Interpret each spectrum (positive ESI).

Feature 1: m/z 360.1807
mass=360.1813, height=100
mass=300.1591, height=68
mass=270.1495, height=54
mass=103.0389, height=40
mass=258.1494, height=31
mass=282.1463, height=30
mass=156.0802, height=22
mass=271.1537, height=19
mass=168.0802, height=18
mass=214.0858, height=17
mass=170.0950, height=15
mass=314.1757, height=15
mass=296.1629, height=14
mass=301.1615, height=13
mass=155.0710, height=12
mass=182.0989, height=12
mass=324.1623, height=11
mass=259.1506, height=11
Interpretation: Likely formula C20H25NO5 ([M+H]+, ion C20H26NO5+). RT = 190 s.
Annotated peaks: 360.1813 C20H26NO5+ (precursor) | 300.1591 C18H22NO3+ loss of C2H4O2 | 296.1629 C19H22NO2+ loss of CH2O2 + H2O | 214.0858 C13H12NO2+ | 170.0950 C12H12N+ | 168.0802 C12H10N+ | 156.0802 C11H10N+ | 103.0389 C4H7O3+

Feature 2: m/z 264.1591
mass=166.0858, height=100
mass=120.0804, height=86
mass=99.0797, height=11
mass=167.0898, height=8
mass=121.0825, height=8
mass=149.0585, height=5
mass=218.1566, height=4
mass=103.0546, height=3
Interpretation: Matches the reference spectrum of Phe-C6:0. Formula C15H21NO3, ion [M+H]+, structure CCCCCC(=O)NC(Cc1ccccc1)C(=O)O. RT = 195 s.
Annotated peaks: 166.0858 C9H12NO2+ from *NC(Cc1ccccc1)C(=O)O | 149.0585 C9H9O2+ from *C(Cc1ccccc1)C(=O)O | 103.0546 C8H7+ | 99.0797 C6H11O+ from *C(=O)CCCCC

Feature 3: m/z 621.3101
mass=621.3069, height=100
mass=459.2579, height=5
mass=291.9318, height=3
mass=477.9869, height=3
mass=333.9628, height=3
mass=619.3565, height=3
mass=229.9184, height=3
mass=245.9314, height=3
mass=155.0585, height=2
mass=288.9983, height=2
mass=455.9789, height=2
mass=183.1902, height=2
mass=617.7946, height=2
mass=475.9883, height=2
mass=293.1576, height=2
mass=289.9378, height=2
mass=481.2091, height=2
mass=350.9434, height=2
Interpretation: Not annotated. RT = 211 s

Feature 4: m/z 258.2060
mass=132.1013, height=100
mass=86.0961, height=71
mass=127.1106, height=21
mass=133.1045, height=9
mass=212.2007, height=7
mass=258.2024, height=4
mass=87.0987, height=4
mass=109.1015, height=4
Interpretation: Likely formula C14H27NO3 ([M+H]+, ion C14H28NO3+). RT = 224 s.
Annotated peaks: 258.2024 C14H28NO3+ (precursor) | 212.2007 C13H26NO+ loss of CH2O2 | 132.1013 C6H14NO2+ | 127.1106 C8H15O+ | 86.0961 C5H12N+
Ranked candidates for C14H27NO3 [M+H]+: 14% Leu-C8:0, CCCCCCCC(=O)NC(CC(C)C)C(=O)O | 6% 3-methyl-2-(octanoylamino)pentanoic acid, CCCCCCCC(=O)NC(C(=O)O)C(C)CC (in silico) | 80% none of these

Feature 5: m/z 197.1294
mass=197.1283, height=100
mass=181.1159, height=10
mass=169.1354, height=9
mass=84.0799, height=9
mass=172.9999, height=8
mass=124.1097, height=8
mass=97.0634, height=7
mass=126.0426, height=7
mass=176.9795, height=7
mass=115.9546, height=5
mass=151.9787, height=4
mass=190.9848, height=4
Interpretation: Not annotated. RT = 226 s

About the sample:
Source given for the study: Homo sapiens
Acquired on: maXis
Preparation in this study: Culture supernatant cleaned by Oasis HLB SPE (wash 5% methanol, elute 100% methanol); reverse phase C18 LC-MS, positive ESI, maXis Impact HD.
Extract: SPE, 100% methanol elution
Strain: Peptostreptococcaceae sp. AS15
Method: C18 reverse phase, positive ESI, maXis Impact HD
Material: culture supernatant
Medium: tryptic soy broth
Setting: anaerobic
Dataset: HMP cultures full set
Tags: bacteria, cultures, gut
